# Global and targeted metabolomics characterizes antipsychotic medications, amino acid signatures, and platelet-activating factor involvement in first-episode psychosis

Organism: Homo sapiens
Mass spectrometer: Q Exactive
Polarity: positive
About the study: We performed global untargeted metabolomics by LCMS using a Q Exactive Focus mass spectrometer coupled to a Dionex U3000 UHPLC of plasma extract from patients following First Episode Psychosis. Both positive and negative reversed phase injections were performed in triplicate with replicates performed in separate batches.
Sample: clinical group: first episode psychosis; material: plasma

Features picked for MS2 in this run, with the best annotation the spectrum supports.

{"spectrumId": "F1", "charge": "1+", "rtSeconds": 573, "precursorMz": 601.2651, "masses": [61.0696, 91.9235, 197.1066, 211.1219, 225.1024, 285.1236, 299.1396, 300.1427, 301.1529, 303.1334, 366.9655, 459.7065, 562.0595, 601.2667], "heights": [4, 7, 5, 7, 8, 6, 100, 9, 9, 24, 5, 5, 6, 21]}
C33H37N4O7+; most likely C33H36N4O7 as [M+H]+. No structure assigned.
Peak formulas, by exact mass: 601.2667 C33H37N4O7+ (precursor); 303.1334 C16H19N2O4+; 299.1396 C17H19N2O3+; 285.1236 C16H17N2O3+; 225.1024 C14H13N2O+; 197.1066 C13H13N2+

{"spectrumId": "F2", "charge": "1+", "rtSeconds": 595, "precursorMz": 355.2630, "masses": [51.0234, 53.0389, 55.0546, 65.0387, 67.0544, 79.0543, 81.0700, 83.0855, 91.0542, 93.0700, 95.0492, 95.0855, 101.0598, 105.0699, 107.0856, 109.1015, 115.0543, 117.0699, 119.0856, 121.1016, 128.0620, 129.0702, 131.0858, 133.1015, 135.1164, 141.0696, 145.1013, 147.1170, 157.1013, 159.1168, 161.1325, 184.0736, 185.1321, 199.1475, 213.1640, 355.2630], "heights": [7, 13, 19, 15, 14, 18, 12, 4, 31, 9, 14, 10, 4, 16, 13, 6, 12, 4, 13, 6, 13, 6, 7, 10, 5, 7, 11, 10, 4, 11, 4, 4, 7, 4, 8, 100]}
The ion is C24H35O2+. Likely class: Steroids and steroid derivatives.
Peak formulas, by exact mass: 355.2630 C24H35O2+ (precursor); 213.1640 C16H21+; 199.1475 C15H19+; 185.1321 C14H17+; 161.1325 C12H17+; 159.1168 C12H15+; 157.1013 C12H13+; 147.1170 C11H15+; 145.1013 C11H13+; 141.0696 C11H9+; 135.1164 C10H15+; 133.1015 C10H13+; 131.0858 C10H11+; 129.0702 C10H9+; 128.0620 C10H8+•; 121.1016 C9H13+; 119.0856 C9H11+; 117.0699 C9H9+; 115.0543 C9H7+; 109.1015 C8H13+; 107.0856 C8H11+; 105.0699 C8H9+; 101.0598 C5H9O2+; 95.0855 C7H11+; 95.0492 C6H7O+; 93.0700 C7H9+; 91.0542 C7H7+; 83.0855 C6H11+; 81.0700 C6H9+; 79.0543 C6H7+; 67.0544 C5H7+; 65.0387 C5H5+; 55.0546 C4H7+; 53.0389 C4H5+; 51.0234 C4H3+

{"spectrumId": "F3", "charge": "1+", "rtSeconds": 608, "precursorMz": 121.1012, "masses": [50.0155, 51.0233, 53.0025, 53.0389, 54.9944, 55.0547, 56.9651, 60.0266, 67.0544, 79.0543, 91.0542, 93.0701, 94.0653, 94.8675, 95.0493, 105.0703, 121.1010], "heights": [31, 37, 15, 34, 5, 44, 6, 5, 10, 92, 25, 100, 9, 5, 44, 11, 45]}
The ion is C9H13+.
Peak formulas, by exact mass: 121.1010 C9H13+ (precursor); 105.0703 C8H9+; 93.0701 C7H9+; 91.0542 C7H7+; 79.0543 C6H7+; 67.0544 C5H7+; 55.0547 C4H7+; 53.0389 C4H5+; 51.0233 C4H3+; 50.0155 C4H2+•
Chance of each structure for C9H14O [M+H-H2O]+: 5-prop-1-en-2-ylcyclohex-2-en-1-ol, C=C(C)C1CC=CC(O)C1: 0.08; cyclonona-2,6-dien-1-ol, OC1C=CCCC=CCC1: 0.05; 2,6-dimethylhept-5-en-3-yn-2-ol, CC(C)=CC#CC(C)(C)O: 0.05; 2-methylocta-3,5,7-trien-2-ol, C=CC=CC=CC(C)(C)O: 0.05; nona-3,5,7-trien-2-ol, CC=CC=CC=CC(C)O: 0.05; not listed: 0.72

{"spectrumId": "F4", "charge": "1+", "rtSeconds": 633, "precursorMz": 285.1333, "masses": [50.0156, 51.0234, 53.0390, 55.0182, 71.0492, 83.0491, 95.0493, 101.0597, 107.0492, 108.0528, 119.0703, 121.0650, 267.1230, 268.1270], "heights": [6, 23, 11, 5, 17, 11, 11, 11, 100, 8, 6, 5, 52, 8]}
The ion is C14H21O6+.
Peak formulas, by exact mass: 267.1230 C14H19O5+; 121.0650 C8H9O+; 119.0703 C5H11O3+; 107.0492 C7H7O+; 101.0597 C5H9O2+; 95.0493 C6H7O+; 83.0491 C5H7O+; 71.0492 C4H7O+; 55.0182 C3H3O+; 53.0390 C4H5+; 51.0234 C4H3+

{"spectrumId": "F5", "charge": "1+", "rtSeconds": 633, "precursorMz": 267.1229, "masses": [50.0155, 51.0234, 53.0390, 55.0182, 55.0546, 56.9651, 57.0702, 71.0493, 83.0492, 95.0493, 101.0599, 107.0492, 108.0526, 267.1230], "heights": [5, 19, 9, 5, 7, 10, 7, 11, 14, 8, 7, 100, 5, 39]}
The ion is C14H19O5+.
Peak formulas, by exact mass: 267.1230 C14H19O5+ (precursor); 107.0492 C7H7O+; 101.0599 C5H9O2+; 95.0493 C6H7O+; 83.0492 C5H7O+; 71.0493 C4H7O+; 57.0702 C4H9+; 55.0546 C4H7+; 55.0182 C3H3O+; 53.0390 C4H5+; 51.0234 C4H3+

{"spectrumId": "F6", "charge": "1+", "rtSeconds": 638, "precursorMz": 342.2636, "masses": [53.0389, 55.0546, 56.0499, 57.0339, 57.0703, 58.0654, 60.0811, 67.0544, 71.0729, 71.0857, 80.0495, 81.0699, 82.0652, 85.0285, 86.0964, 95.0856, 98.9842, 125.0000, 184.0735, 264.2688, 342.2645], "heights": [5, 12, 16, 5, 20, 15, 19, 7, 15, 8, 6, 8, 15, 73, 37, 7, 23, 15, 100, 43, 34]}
CAR 12:1, C19H35NO4, [M+H]+; acylcarnitine by its class-specific fragments.
Peak formulas, by exact mass: 342.2645 C19H36NO4+ (precursor); 264.2688 C18H34N+; 184.0735 C9H12O4+•; 95.0856 C7H11+; 86.0964 C5H12N+; 85.0285 C4H5O2+; 82.0652 C5H8N+; 81.0699 C6H9+; 80.0495 C5H6N+; 71.0857 C5H11+; 67.0544 C5H7+; 60.0811 C3H10N+; 58.0654 C3H8N+; 57.0703 C4H9+; 57.0339 C3H5O+; 56.0499 C3H6N+; 55.0546 C4H7+; 53.0389 C4H5+

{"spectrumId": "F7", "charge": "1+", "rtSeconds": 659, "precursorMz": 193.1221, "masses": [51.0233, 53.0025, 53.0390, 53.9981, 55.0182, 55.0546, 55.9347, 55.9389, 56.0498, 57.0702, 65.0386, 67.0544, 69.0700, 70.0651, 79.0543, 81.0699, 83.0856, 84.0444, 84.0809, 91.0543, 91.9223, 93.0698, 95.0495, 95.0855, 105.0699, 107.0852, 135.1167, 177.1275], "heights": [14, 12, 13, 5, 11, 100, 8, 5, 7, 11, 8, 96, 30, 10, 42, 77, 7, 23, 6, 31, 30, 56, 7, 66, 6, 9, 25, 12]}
The ion is C12H17O2+.
Peak formulas, by exact mass: 135.1167 C10H15+; 107.0852 C8H11+; 105.0699 C8H9+; 95.0855 C7H11+; 95.0495 C6H7O+; 93.0698 C7H9+; 91.0543 C7H7+; 83.0856 C6H11+; 81.0699 C6H9+; 79.0543 C6H7+; 69.0700 C5H9+; 67.0544 C5H7+; 65.0386 C5H5+; 57.0702 C4H9+; 55.0546 C4H7+; 55.0182 C3H3O+; 53.0390 C4H5+; 53.0025 C3HO+; 51.0233 C4H3+

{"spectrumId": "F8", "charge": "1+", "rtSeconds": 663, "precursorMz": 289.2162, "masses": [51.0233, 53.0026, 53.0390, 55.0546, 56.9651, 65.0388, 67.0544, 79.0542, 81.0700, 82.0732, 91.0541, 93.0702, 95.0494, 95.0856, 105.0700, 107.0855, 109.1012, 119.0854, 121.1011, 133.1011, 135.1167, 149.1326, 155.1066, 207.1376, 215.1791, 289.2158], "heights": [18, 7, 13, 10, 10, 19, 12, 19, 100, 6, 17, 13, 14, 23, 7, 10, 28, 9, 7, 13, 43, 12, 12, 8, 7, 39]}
The ion is C19H29O2+.
Peak formulas, by exact mass: 289.2158 C19H29O2+ (precursor); 215.1791 C16H23+; 207.1376 C13H19O2+; 155.1066 C9H15O2+; 149.1326 C11H17+; 135.1167 C10H15+; 133.1011 C10H13+; 121.1011 C9H13+; 119.0854 C9H11+; 109.1012 C8H13+; 107.0855 C8H11+; 105.0700 C8H9+; 95.0856 C7H11+; 95.0494 C6H7O+; 93.0702 C7H9+; 91.0541 C7H7+; 81.0700 C6H9+; 79.0542 C6H7+; 67.0544 C5H7+; 65.0388 C5H5+; 55.0546 C4H7+; 53.0390 C4H5+; 53.0026 C3HO+; 51.0233 C4H3+
